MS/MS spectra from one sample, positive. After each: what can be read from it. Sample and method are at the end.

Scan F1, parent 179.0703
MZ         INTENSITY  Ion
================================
67.0546    4          C5H7+
91.0542    7          C7H7+
93.0699    9          C7H9+
95.0855    12         C7H11+
121.0647   21         C8H9O+
123.0804   18         C8H11O+
139.0753   6
149.0600   8          C9H9O2+
151.0754   10         C9H11O2+
179.0703   100        C10H11O3+ (precursor)
ID: Ion formula C10H11O3+; adduct and structure open. (p = 1.00). Eluted at 374 s.

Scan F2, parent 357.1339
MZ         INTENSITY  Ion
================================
151.0390   42         C8H7O3+
167.0699   16         C9H11O3+
191.0702   100        C11H11O3+
193.0493   29         C10H9O4+
233.0811   7          C13H13O4+
265.0859   8          C17H13O3+
297.1115   8          C18H17O4+
307.0966   11         C19H15O4+
315.1230   18         C18H19O5+
339.1198   14
ID: Ion formula C20H21O6+; adduct and structure open. (p = 0.99). Eluted at 383 s.

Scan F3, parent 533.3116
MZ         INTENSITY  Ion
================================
95.0856    24         C7H11+
111.0438   8          C6H7O2+
113.0961   100        C7H13O+
123.0804   9          C8H11O+
149.0963   8          C10H13O+
163.1116   9          C11H15O+
167.1065   21         C10H15O2+
175.1122   11         C12H15O+
185.1172   12         C10H17O3+
203.1066   9          C13H15O2+
ID: Ion formula C30H45O8+; adduct and structure open. Likely class: Steroids and steroid derivatives. (p = 0.98). Eluted at 393 s.

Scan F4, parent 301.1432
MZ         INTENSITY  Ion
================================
151.0754   10         C9H11O2+
165.0912   40         C10H13O2+
209.0966   7          C15H13O+
226.0990   13         C15H14O2+•
241.1225   29         C16H17O2+
254.0939   9          C16H14O3+•
255.0537   11
269.1170   20         C17H17O3+
273.0651   6
301.1436   100        C18H21O4+ (precursor)
ID: Best ion formula, uncertain: C18H21O4+. (p = 0.84). Eluted at 376 s.

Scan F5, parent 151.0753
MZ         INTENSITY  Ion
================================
67.0546    5          C5H7+
79.0544    2          C6H7+
81.0701    3          C6H9+
93.0700    2          C7H9+
95.0855    12         C7H11+
105.0699   4          C8H9+
108.0568   2
109.0648   20         C7H9O+
123.0804   24         C8H11O+
151.0754   100        C9H11O2+ (precursor)
ID: Ion formula C9H11O2+; adduct and structure open. (p = 1.00). Eluted at 374 s.

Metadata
Instrument: Q Exactive
Preparation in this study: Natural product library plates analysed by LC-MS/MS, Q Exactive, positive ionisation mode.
Method: Q Exactive, positive mode
Material: natural product library plate
Study: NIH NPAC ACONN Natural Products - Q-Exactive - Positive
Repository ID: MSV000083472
